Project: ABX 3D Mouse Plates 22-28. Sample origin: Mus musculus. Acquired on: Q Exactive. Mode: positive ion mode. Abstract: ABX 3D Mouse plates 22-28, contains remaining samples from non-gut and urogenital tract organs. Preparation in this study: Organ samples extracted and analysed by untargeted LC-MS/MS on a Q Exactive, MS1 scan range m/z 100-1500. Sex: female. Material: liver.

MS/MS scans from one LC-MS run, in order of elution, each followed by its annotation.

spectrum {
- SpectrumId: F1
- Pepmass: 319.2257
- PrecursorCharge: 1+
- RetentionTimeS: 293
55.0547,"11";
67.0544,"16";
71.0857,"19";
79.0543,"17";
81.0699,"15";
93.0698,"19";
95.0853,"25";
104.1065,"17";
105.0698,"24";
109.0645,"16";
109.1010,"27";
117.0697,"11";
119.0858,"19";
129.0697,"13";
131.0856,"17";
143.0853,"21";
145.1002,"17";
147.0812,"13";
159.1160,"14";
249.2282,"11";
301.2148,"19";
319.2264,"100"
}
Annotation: Ion formula C20H31O3+; adduct and structure open. Estimated probability 1.00.
Ranked candidates for C20H32O4 [M+H-H2O]+: Prostaglandin A1, CCCCCC(O)C=CC1C=CC(=O)C1CCCCCCC(=O)O 0.30; something else 0.70
Fragment ions: m/z 55.0547 C4H7+; m/z 67.0544 C5H7+; m/z 71.0857 C5H11+; m/z 79.0543 C6H7+; m/z 81.0699 C6H9+; m/z 93.0698 C7H9+; m/z 95.0853 C7H11+; m/z 105.0698 C8H9+; m/z 109.0645 C7H9O+; m/z 109.1010 C8H13+; m/z 117.0697 C9H9+; m/z 119.0858 C9H11+; m/z 129.0697 C10H9+; m/z 131.0856 C10H11+; m/z 143.0853 C11H11+; m/z 145.1002 C11H13+; m/z 159.1160 C12H15+; m/z 301.2148 C20H29O2+ loss of H2O; m/z 319.2264 precursor

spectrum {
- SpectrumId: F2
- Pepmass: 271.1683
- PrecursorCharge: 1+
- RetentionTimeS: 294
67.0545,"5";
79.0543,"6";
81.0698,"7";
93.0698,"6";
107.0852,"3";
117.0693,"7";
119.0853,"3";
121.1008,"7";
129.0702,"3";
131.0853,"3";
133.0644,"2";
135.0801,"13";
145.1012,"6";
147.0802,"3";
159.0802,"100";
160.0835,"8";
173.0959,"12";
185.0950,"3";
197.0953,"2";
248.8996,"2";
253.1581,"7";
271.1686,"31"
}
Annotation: Ion formula C18H23O2+; adduct and structure open. Estimated probability 1.00.
Fragment ions: m/z 67.0545 C5H7+; m/z 79.0543 C6H7+; m/z 81.0698 C6H9+; m/z 93.0698 C7H9+; m/z 117.0693 C9H9+; m/z 121.1008 C9H13+; m/z 135.0801 C9H11O+; m/z 145.1012 C11H13+; m/z 159.0802 C11H11O+; m/z 173.0959 C12H13O+ loss of C6H10O; m/z 253.1581 C18H21O+ loss of H2O; m/z 271.1686 precursor

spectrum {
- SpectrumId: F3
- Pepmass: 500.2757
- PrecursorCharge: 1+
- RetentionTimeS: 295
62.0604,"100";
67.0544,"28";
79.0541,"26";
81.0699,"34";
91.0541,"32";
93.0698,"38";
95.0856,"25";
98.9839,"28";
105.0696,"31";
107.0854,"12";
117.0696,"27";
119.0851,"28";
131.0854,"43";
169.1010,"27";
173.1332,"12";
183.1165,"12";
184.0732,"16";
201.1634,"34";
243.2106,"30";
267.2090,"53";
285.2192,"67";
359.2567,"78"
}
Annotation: Ion formula C25H43NO7P+; adduct and structure open. Likely class: Glycerophospholipids. Estimated probability 1.00.
Fragment ions: m/z 62.0604 C2H8NO+; m/z 67.0544 C5H7+; m/z 79.0541 C6H7+; m/z 81.0699 C6H9+; m/z 91.0541 C7H7+; m/z 93.0698 C7H9+; m/z 95.0856 C7H11+; m/z 98.9839 H4O4P+; m/z 105.0696 C8H9+; m/z 107.0854 C8H11+; m/z 117.0696 C9H9+; m/z 119.0851 C9H11+; m/z 131.0854 C10H11+; m/z 169.1010 C13H13+; m/z 173.1332 C13H17+; m/z 183.1165 C14H15+; m/z 184.0732 C5H15NO4P+; m/z 201.1634 C15H21+; m/z 243.2106 C18H27+; m/z 267.2090 C13H32O3P+; m/z 359.2567 C23H35O3+

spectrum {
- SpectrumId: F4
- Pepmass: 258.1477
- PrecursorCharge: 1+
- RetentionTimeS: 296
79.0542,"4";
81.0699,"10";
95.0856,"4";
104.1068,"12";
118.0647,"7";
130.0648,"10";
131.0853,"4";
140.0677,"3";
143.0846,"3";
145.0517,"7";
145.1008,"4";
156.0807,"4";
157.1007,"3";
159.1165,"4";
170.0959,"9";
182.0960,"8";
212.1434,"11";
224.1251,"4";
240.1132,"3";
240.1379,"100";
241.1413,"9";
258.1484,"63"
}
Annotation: C16H20NO2+; most likely C16H19NO2 as [M+H]+. No structure assigned. Estimated probability 0.80.
Fragment ions: m/z 79.0542 C6H7+; m/z 81.0699 C6H9+; m/z 95.0856 C7H11+; m/z 104.1068 C5H14NO+; m/z 118.0647 C8H8N+; m/z 130.0648 C9H8N+; m/z 131.0853 C10H11+; m/z 170.0959 C12H12N+ loss of C4H8O2; m/z 182.0960 C13H12N+ loss of C3H8O2; m/z 212.1434 C15H18N+ loss of CH2O2; m/z 240.1379 C16H18NO+ loss of H2O; m/z 258.1484 precursor

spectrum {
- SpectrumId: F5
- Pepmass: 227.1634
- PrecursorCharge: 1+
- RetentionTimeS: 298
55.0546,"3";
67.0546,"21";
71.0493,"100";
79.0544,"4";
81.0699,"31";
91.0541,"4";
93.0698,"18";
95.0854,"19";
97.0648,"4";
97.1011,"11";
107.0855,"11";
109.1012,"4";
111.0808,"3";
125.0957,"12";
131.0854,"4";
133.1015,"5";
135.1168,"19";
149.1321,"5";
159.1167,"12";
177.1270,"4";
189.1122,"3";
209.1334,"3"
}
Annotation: Ion formula C13H23O3+; adduct and structure open. Estimated probability 0.99.
Fragment ions: m/z 67.0546 C5H7+; m/z 71.0493 C4H7O+; m/z 79.0544 C6H7+; m/z 81.0699 C6H9+; m/z 91.0541 C7H7+; m/z 93.0698 C7H9+; m/z 95.0854 C7H11+; m/z 97.0648 C6H9O+; m/z 97.1011 C7H13+; m/z 107.0855 C8H11+; m/z 125.0957 C8H13O+; m/z 131.0854 C10H11+ loss of C3H12O3; m/z 133.1015 C10H13+ loss of C3H10O3; m/z 135.1168 C10H15+ loss of C3H8O3; m/z 149.1321 C11H17+ loss of C2H6O3; m/z 159.1167 C12H15+ loss of CH8O3

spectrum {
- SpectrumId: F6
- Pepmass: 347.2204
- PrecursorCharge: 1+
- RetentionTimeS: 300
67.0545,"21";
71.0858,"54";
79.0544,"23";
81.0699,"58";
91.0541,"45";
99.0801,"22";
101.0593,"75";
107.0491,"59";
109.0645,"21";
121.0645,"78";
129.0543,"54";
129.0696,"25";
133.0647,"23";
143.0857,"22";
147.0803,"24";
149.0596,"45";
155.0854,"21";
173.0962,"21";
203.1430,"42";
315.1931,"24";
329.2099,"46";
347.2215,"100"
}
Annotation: Ion formula C21H31O4+; adduct and structure open. Estimated probability 0.99.
Fragment ions: m/z 67.0545 C5H7+; m/z 71.0858 C5H11+; m/z 79.0544 C6H7+; m/z 81.0699 C6H9+; m/z 91.0541 C7H7+; m/z 99.0801 C6H11O+; m/z 101.0593 C5H9O2+; m/z 107.0491 C7H7O+; m/z 109.0645 C7H9O+; m/z 121.0645 C8H9O+; m/z 129.0543 C6H9O3+; m/z 129.0696 C10H9+; m/z 133.0647 C9H9O+; m/z 143.0857 C11H11+; m/z 147.0803 C10H11O+; m/z 149.0596 C9H9O2+; m/z 155.0854 C12H11+; m/z 173.0962 C12H13O+; m/z 203.1430 C14H19O+; m/z 329.2099 C21H29O3+ loss of H2O; m/z 347.2215 precursor

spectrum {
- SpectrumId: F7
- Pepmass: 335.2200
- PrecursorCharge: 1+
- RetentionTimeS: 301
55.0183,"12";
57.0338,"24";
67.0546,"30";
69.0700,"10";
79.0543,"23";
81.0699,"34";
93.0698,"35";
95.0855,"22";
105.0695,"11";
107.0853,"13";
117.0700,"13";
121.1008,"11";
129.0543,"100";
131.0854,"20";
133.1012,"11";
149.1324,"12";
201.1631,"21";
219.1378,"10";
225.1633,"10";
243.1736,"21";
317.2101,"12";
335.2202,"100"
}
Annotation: Ion formula C20H31O4+; adduct and structure open. Estimated probability 0.98.
Fragment ions: m/z 55.0183 C3H3O+; m/z 57.0338 C3H5O+; m/z 67.0546 C5H7+; m/z 69.0700 C5H9+; m/z 79.0543 C6H7+; m/z 81.0699 C6H9+; m/z 93.0698 C7H9+; m/z 95.0855 C7H11+; m/z 105.0695 C8H9+; m/z 107.0853 C8H11+; m/z 117.0700 C9H9+; m/z 121.1008 C9H13+; m/z 129.0543 C6H9O3+; m/z 131.0854 C10H11+; m/z 133.1012 C10H13+; m/z 149.1324 C11H17+; m/z 201.1631 C15H21+; m/z 219.1378 C14H19O2+; m/z 225.1633 C17H21+; m/z 243.1736 C17H23O+ loss of C3H8O3; m/z 317.2101 C20H29O3+ loss of H2O; m/z 335.2202 precursor

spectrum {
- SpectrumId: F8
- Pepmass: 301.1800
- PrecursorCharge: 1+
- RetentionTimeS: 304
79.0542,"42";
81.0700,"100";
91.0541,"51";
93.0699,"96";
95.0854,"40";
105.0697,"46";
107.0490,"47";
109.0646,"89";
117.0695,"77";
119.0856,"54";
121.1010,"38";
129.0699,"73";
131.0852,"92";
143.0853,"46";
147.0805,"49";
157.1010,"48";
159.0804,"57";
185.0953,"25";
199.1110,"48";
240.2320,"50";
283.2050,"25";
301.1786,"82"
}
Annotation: Ion formula C19H25O3+; adduct and structure open. Estimated probability 0.96.
Fragment ions: m/z 79.0542 C6H7+; m/z 81.0700 C6H9+; m/z 91.0541 C7H7+; m/z 93.0699 C7H9+; m/z 95.0854 C7H11+; m/z 105.0697 C8H9+; m/z 107.0490 C7H7O+; m/z 109.0646 C7H9O+; m/z 117.0695 C9H9+; m/z 119.0856 C9H11+; m/z 121.1010 C9H13+; m/z 129.0699 C10H9+; m/z 131.0852 C10H11+; m/z 143.0853 C11H11+; m/z 147.0805 C10H11O+; m/z 157.1010 C12H13+; m/z 159.0804 C11H11O+; m/z 185.0953 C13H13O+; m/z 199.1110 C14H15O+; m/z 301.1786 precursor

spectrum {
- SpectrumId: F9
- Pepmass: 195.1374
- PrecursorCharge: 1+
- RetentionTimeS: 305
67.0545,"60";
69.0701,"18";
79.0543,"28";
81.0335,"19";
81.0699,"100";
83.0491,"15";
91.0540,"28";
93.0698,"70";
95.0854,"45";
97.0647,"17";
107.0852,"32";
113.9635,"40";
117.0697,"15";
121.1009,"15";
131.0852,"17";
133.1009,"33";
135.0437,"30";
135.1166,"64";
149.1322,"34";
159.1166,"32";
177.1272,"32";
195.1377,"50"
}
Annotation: Ion formula C12H19O2+; adduct and structure open. Estimated probability 1.00.
Fragment ions: m/z 67.0545 C5H7+; m/z 69.0701 C5H9+; m/z 79.0543 C6H7+; m/z 81.0335 C5H5O+; m/z 81.0699 C6H9+; m/z 83.0491 C5H7O+; m/z 91.0540 C7H7+; m/z 93.0698 C7H9+; m/z 95.0854 C7H11+; m/z 97.0647 C6H9O+ loss of C6H10O; m/z 107.0852 C8H11+ loss of C4H8O2; m/z 117.0697 C9H9+ loss of C3H10O2; m/z 121.1009 C9H13+ loss of C3H6O2; m/z 131.0852 C10H11+ loss of C2H8O2; m/z 133.1009 C10H13+ loss of C2H6O2; m/z 135.1166 C10H15+ loss of C2H4O2; m/z 149.1322 C11H17+ loss of CH2O2; m/z 159.1166 C12H15+ loss of 2 H2O; m/z 177.1272 C12H17O+ loss of H2O; m/z 195.1377 precursor

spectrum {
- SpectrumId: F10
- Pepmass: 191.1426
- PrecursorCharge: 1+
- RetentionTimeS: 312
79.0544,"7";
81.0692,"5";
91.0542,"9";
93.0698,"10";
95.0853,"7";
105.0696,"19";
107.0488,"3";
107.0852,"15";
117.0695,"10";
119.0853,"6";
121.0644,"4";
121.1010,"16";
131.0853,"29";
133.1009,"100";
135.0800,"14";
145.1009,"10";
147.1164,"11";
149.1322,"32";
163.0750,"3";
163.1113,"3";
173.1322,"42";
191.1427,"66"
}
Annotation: Ion formula C13H19O+; adduct and structure open. Estimated probability 1.00.
Fragment ions: m/z 79.0544 C6H7+; m/z 81.0692 C6H9+; m/z 91.0542 C7H7+; m/z 93.0698 C7H9+ loss of C6H10O; m/z 95.0853 C7H11+ loss of C6H8O; m/z 105.0696 C8H9+ loss of C5H10O; m/z 107.0852 C8H11+ loss of C5H8O; m/z 117.0695 C9H9+ loss of C4H10O; m/z 119.0853 C9H11+ loss of C4H8O; m/z 121.1010 C9H13+ loss of C4H6O; m/z 131.0853 C10H11+ loss of C3H8O; m/z 133.1009 C10H13+ loss of C3H6O; m/z 135.0800 C9H11O+ loss of C4H8; m/z 145.1009 C11H13+ loss of C2H6O; m/z 147.1164 C11H15+ loss of C2H4O; m/z 149.1322 C11H17+ loss of C2H2O; m/z 173.1322 C13H17+ loss of H2O; m/z 191.1427 precursor

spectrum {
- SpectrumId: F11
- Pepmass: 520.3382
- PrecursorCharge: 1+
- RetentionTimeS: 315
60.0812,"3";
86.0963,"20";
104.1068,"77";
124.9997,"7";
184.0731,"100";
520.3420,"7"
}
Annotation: lysophosphatidylcholine; LPC 18:2; C26H50NO7P; [M+H]+.
Fragment ions: m/z 86.0963 C5H12N+; m/z 104.1068 C5H14NO+; m/z 124.9997 C2H6O4P+; m/z 184.0731 C5H15NO4P+; m/z 520.3420 precursor

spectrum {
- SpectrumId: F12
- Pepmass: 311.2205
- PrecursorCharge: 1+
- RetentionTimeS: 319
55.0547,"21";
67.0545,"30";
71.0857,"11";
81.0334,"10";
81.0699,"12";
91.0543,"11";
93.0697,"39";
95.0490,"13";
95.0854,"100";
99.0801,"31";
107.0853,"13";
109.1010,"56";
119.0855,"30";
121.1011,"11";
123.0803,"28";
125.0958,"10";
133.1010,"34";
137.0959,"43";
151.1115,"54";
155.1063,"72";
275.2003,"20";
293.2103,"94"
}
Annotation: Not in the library, but it fragments like FA 18:3;O offset by +15.9949 = +O. Likely C18H30O4, observed as [M+H]+. The formula is firmer than the structure.
Fragment ions: m/z 55.0547 C4H7+; m/z 67.0545 C5H7+; m/z 71.0857 C5H11+; m/z 81.0334 C5H5O+; m/z 81.0699 C6H9+; m/z 91.0543 C7H7+; m/z 93.0697 C7H9+; m/z 95.0490 C6H7O+; m/z 95.0854 C7H11+; m/z 99.0801 C6H11O+; m/z 107.0853 C8H11+; m/z 109.1010 C8H13+; m/z 119.0855 C9H11+; m/z 121.1011 C9H13+; m/z 123.0803 C8H11O+; m/z 125.0958 C8H13O+; m/z 133.1010 C10H13+; m/z 137.0959 C9H13O+; m/z 151.1115 C10H15O+; m/z 275.2003 C18H27O2+ loss of 2 H2O; m/z 293.2103 C18H29O3+ loss of H2O

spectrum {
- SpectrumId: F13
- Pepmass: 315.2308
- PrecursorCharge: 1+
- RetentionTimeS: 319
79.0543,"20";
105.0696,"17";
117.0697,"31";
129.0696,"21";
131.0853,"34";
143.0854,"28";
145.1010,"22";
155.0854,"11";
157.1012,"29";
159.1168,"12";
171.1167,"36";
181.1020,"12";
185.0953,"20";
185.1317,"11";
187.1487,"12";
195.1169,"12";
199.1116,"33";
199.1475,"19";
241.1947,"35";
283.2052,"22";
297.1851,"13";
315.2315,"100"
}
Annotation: Ion formula C21H31O2+; adduct and structure open. Estimated probability 1.00.
Fragment ions: m/z 79.0543 C6H7+; m/z 105.0696 C8H9+; m/z 117.0697 C9H9+; m/z 129.0696 C10H9+; m/z 131.0853 C10H11+; m/z 143.0854 C11H11+; m/z 145.1010 C11H13+; m/z 155.0854 C12H11+; m/z 157.1012 C12H13+; m/z 159.1168 C12H15+; m/z 171.1167 C13H15+; m/z 185.0953 C13H13O+; m/z 185.1317 C14H17+; m/z 187.1487 C14H19+; m/z 199.1116 C14H15O+; m/z 199.1475 C15H19+; m/z 241.1947 C18H25+ loss of C3H6O2; m/z 283.2052 C20H27O+ loss of CH4O; m/z 315.2315 precursor

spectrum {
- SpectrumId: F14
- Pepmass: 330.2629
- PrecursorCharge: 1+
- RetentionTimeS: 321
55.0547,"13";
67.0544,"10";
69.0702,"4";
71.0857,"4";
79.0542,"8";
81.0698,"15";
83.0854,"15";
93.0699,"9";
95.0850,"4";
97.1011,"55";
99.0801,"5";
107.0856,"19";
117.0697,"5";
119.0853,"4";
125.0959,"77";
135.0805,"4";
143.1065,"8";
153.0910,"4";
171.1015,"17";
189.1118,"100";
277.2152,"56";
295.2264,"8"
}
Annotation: Ion formula C18H36NO4+; adduct and structure open. Estimated probability 1.00.
Fragment ions: m/z 55.0547 C4H7+; m/z 67.0544 C5H7+; m/z 79.0542 C6H7+; m/z 81.0698 C6H9+; m/z 83.0854 C6H11+; m/z 93.0699 C7H9+; m/z 97.1011 C7H13+; m/z 99.0801 C6H11O+; m/z 107.0856 C8H11+; m/z 117.0697 C9H9+; m/z 119.0853 C9H11+; m/z 125.0959 C8H13O+; m/z 143.1065 C8H15O2+; m/z 153.0910 C9H13O2+; m/z 171.1015 C9H15O3+; m/z 189.1118 C9H17O4+; m/z 277.2152 C18H29O2+ loss of 2 H2O + NH3; m/z 295.2264 C18H31O3+ loss of H2O + NH3

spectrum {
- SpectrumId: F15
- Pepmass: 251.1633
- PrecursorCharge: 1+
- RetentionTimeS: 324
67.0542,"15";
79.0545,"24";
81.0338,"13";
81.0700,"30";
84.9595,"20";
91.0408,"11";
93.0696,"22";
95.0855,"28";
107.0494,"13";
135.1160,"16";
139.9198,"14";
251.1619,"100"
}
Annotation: Ion formula C15H23O3+; adduct and structure open. Estimated probability 0.99.
Fragment ions: m/z 67.0542 C5H7+; m/z 79.0545 C6H7+; m/z 81.0338 C5H5O+; m/z 81.0700 C6H9+; m/z 93.0696 C7H9+; m/z 95.0855 C7H11+; m/z 107.0494 C7H7O+; m/z 135.1160 C10H15+; m/z 251.1619 precursor

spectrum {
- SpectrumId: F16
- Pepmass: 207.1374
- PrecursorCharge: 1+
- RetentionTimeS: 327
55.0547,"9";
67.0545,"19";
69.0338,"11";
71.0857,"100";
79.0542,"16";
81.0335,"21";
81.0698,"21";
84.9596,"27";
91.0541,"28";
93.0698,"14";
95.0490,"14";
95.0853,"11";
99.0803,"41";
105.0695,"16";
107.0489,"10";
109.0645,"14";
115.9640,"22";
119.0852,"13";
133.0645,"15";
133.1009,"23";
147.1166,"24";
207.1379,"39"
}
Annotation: Ion formula probably C13H19O2+. Estimated probability 0.89.
Fragment ions: m/z 55.0547 C4H7+; m/z 67.0545 C5H7+; m/z 69.0338 C4H5O+; m/z 71.0857 C5H11+; m/z 79.0542 C6H7+; m/z 81.0335 C5H5O+; m/z 81.0698 C6H9+; m/z 91.0541 C7H7+; m/z 93.0698 C7H9+; m/z 95.0490 C6H7O+; m/z 95.0853 C7H11+; m/z 99.0803 C6H11O+; m/z 105.0695 C8H9+; m/z 107.0489 C7H7O+; m/z 109.0645 C7H9O+ loss of C6H10O; m/z 119.0852 C9H11+ loss of C4H8O2; m/z 133.0645 C9H9O+ loss of C4H10O; m/z 133.1009 C10H13+ loss of C3H6O2; m/z 147.1166 C11H15+ loss of C2H4O2; m/z 207.1379 precursor

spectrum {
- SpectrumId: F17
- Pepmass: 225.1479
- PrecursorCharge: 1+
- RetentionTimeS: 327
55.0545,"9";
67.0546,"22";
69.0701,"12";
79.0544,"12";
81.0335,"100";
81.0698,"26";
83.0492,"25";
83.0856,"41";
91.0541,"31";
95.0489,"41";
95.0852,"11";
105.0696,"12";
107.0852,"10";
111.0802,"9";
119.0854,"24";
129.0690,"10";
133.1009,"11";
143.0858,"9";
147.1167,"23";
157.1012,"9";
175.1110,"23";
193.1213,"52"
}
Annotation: C13H21O3+; most likely C13H20O3 as [M+H]+. No structure assigned. Estimated probability 0.97.
Ranked candidates for C13H20O3 [M+H]+: methyl 8-(furan-2-yl)octanoate, COC(=O)CCCCCCCc1ccco1 0.28; 1-(furan-2-yl)-6-methoxy-6-methylheptan-3-one, COC(C)(C)CCC(=O)CCc1ccco1 0.04; something else 0.68
Fragment ions: m/z 55.0545 C4H7+; m/z 67.0546 C5H7+; m/z 69.0701 C5H9+; m/z 79.0544 C6H7+; m/z 81.0335 C5H5O+; m/z 81.0698 C6H9+; m/z 83.0492 C5H7O+; m/z 83.0856 C6H11+; m/z 91.0541 C7H7+; m/z 95.0489 C6H7O+; m/z 95.0852 C7H11+; m/z 105.0696 C8H9+; m/z 107.0852 C8H11+; m/z 111.0802 C7H11O+; m/z 119.0854 C9H11+; m/z 129.0690 C10H9+ loss of C3H12O3; m/z 133.1009 C10H13+ loss of C3H8O3; m/z 143.0858 C11H11+ loss of C2H10O3; m/z 147.1167 C11H15+ loss of C2H6O3; m/z 157.1012 C12H13+ loss of CH8O3; m/z 175.1110 C12H15O+ loss of CH6O2; m/z 193.1213 C12H17O2+ loss of CH4O

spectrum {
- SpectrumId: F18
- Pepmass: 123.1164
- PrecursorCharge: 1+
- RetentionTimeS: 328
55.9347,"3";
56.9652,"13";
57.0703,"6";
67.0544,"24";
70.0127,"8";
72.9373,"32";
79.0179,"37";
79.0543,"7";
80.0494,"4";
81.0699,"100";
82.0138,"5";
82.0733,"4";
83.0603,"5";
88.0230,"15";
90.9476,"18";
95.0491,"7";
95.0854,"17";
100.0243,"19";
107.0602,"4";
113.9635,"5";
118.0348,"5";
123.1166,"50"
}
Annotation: Ion formula C9H15+; adduct and structure open. Estimated probability 0.98.
Fragment ions: m/z 57.0703 C4H9+ loss of C5H6; m/z 67.0544 C5H7+ loss of C4H8; m/z 79.0543 C6H7+ loss of C3H8; m/z 81.0699 C6H9+ loss of C3H6; m/z 95.0854 C7H11+ loss of C2H4; m/z 123.1166 precursor

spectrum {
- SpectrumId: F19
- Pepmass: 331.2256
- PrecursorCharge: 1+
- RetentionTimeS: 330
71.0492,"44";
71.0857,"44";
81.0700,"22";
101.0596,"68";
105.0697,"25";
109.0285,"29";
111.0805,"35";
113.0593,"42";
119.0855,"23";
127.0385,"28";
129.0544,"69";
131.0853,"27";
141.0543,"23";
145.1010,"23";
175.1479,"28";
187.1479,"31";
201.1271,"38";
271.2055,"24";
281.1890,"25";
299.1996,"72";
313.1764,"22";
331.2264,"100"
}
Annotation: Ion formula C21H31O3+; adduct and structure open. Estimated probability 1.00.
Fragment ions: m/z 71.0492 C4H7O+; m/z 71.0857 C5H11+; m/z 81.0700 C6H9+; m/z 101.0596 C5H9O2+; m/z 105.0697 C8H9+; m/z 109.0285 C6H5O2+; m/z 111.0805 C7H11O+; m/z 113.0593 C6H9O2+; m/z 119.0855 C9H11+; m/z 127.0385 C6H7O3+; m/z 129.0544 C6H9O3+; m/z 131.0853 C10H11+; m/z 141.0543 C7H9O3+; m/z 145.1010 C11H13+; m/z 175.1479 C13H19+; m/z 187.1479 C14H19+; m/z 201.1271 C14H17O+; m/z 271.2055 C19H27O+ loss of C2H4O2; m/z 281.1890 C20H25O+ loss of CH6O2; m/z 299.1996 C20H27O2+ loss of CH4O; m/z 331.2264 precursor

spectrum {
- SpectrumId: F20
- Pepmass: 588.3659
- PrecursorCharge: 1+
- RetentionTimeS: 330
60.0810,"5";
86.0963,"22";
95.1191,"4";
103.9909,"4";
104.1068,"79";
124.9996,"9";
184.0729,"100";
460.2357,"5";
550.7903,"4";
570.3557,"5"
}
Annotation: [M+H]+ of PC 22:3, C30H54NO8P. Estimated probability 0.95.
Fragment ions: m/z 60.0810 C3H10N+; m/z 86.0963 C5H12N+; m/z 104.1068 C5H14NO+; m/z 124.9996 C2H6O4P+; m/z 184.0729 C5H15NO4P+; m/z 570.3557 C30H53NO7P+ loss of H2O

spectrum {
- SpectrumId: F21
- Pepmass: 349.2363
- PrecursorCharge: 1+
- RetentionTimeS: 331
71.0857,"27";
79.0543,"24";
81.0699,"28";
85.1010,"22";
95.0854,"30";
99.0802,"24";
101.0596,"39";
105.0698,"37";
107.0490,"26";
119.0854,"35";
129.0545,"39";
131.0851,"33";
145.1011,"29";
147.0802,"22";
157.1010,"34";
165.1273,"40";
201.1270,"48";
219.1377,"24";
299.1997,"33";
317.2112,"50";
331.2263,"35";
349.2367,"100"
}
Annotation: Ion formula C21H33O4+; adduct and structure open. Estimated probability 1.00.
Fragment ions: m/z 71.0857 C5H11+; m/z 79.0543 C6H7+; m/z 81.0699 C6H9+; m/z 85.1010 C6H13+; m/z 95.0854 C7H11+; m/z 99.0802 C6H11O+; m/z 101.0596 C5H9O2+; m/z 105.0698 C8H9+; m/z 107.0490 C7H7O+; m/z 119.0854 C9H11+; m/z 129.0545 C6H9O3+; m/z 131.0851 C10H11+; m/z 145.1011 C11H13+; m/z 147.0802 C10H11O+; m/z 157.1010 C12H13+; m/z 165.1273 C11H17O+; m/z 201.1270 C14H17O+; m/z 219.1377 C14H19O2+; m/z 299.1997 C20H27O2+ loss of CH6O2; m/z 317.2112 C20H29O3+ loss of CH4O; m/z 331.2263 C21H31O3+ loss of H2O; m/z 349.2367 precursor

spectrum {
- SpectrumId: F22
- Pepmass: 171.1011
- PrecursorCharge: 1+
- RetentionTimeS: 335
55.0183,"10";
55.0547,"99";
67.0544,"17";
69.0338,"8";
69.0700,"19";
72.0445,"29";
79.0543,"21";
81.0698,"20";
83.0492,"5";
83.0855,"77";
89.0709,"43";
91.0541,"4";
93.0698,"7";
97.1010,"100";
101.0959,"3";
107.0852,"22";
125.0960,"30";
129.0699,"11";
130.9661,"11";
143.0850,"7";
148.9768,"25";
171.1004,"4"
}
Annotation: Ion formula C9H15O3+; adduct and structure open. Likely class: Lactones. Estimated probability 1.00.
Fragment ions: m/z 55.0183 C3H3O+; m/z 55.0547 C4H7+; m/z 67.0544 C5H7+; m/z 69.0338 C4H5O+; m/z 69.0700 C5H9+; m/z 79.0543 C6H7+ loss of C3H8O3; m/z 81.0698 C6H9+ loss of C3H6O3; m/z 83.0492 C5H7O+ loss of C4H8O2; m/z 83.0855 C6H11+ loss of C3H4O3; m/z 91.0541 C7H7+ loss of C2H8O3; m/z 93.0698 C7H9+ loss of C2H6O3; m/z 97.1010 C7H13+ loss of C2H2O3; m/z 107.0852 C8H11+ loss of CH2O2 + H2O; m/z 125.0960 C8H13O+ loss of CH2O2; m/z 171.1004 precursor

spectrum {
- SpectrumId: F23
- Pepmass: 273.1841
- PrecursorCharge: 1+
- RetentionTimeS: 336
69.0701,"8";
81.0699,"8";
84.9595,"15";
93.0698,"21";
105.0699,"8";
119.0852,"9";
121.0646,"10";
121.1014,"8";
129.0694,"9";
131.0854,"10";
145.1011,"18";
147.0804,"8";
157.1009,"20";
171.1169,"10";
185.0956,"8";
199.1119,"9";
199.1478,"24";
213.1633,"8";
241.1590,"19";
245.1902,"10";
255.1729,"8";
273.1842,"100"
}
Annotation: Ion formula C18H25O2+; adduct and structure open. Estimated probability 0.99.
Fragment ions: m/z 69.0701 C5H9+; m/z 81.0699 C6H9+; m/z 93.0698 C7H9+; m/z 105.0699 C8H9+; m/z 119.0852 C9H11+; m/z 121.0646 C8H9O+; m/z 121.1014 C9H13+; m/z 129.0694 C10H9+; m/z 131.0854 C10H11+; m/z 145.1011 C11H13+; m/z 147.0804 C10H11O+; m/z 157.1009 C12H13+; m/z 171.1169 C13H15+; m/z 185.0956 C13H13O+ loss of C5H12O; m/z 199.1119 C14H15O+ loss of C4H10O; m/z 199.1478 C15H19+ loss of C3H6O2; m/z 213.1633 C16H21+ loss of C2H4O2; m/z 241.1590 C17H21O+ loss of CH4O; m/z 245.1902 C17H25O+ loss of CO; m/z 255.1729 C18H23O+ loss of H2O; m/z 273.1842 precursor

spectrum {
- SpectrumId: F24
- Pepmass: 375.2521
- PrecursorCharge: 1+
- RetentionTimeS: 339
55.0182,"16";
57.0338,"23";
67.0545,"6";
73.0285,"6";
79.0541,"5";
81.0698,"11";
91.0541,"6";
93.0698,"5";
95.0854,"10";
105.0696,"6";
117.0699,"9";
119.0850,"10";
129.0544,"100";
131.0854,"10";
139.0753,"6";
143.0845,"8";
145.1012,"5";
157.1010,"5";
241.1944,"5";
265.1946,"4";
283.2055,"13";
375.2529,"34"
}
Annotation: Ion formula C23H35O4+; adduct and structure open. Estimated probability 0.99.
Fragment ions: m/z 55.0182 C3H3O+; m/z 57.0338 C3H5O+; m/z 67.0545 C5H7+; m/z 73.0285 C3H5O2+; m/z 79.0541 C6H7+; m/z 81.0698 C6H9+; m/z 91.0541 C7H7+; m/z 93.0698 C7H9+; m/z 95.0854 C7H11+; m/z 105.0696 C8H9+; m/z 117.0699 C9H9+; m/z 119.0850 C9H11+; m/z 129.0544 C6H9O3+; m/z 131.0854 C10H11+; m/z 139.0753 C8H11O2+; m/z 143.0845 C11H11+; m/z 145.1012 C11H13+; m/z 157.1010 C12H13+; m/z 241.1944 C18H25+; m/z 265.1946 C20H25+; m/z 283.2055 C20H27O+ loss of C3H8O3; m/z 375.2529 precursor

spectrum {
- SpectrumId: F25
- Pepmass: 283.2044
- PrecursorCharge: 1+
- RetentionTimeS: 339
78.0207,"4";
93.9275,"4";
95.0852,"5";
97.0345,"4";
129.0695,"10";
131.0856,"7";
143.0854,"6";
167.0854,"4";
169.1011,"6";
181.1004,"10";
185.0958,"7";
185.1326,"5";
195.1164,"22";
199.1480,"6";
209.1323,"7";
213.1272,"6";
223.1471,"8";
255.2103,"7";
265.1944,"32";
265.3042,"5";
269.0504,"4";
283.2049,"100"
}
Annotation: Ion formula C20H27O+; adduct and structure open. Estimated probability 0.99.
Fragment ions: m/z 95.0852 C7H11+; m/z 129.0695 C10H9+; m/z 131.0856 C10H11+; m/z 143.0854 C11H11+; m/z 167.0854 C13H11+; m/z 169.1011 C13H13+; m/z 181.1004 C14H13+; m/z 185.0958 C13H13O+ loss of C7H14; m/z 185.1326 C14H17+ loss of C6H10O; m/z 195.1164 C15H15+ loss of C5H12O; m/z 199.1480 C15H19+ loss of C5H8O; m/z 209.1323 C16H17+ loss of C4H10O; m/z 213.1272 C15H17O+ loss of C5H10; m/z 223.1471 C17H19+ loss of C3H8O; m/z 255.2103 C19H27+ loss of CO; m/z 265.1944 C20H25+ loss of H2O; m/z 283.2049 precursor
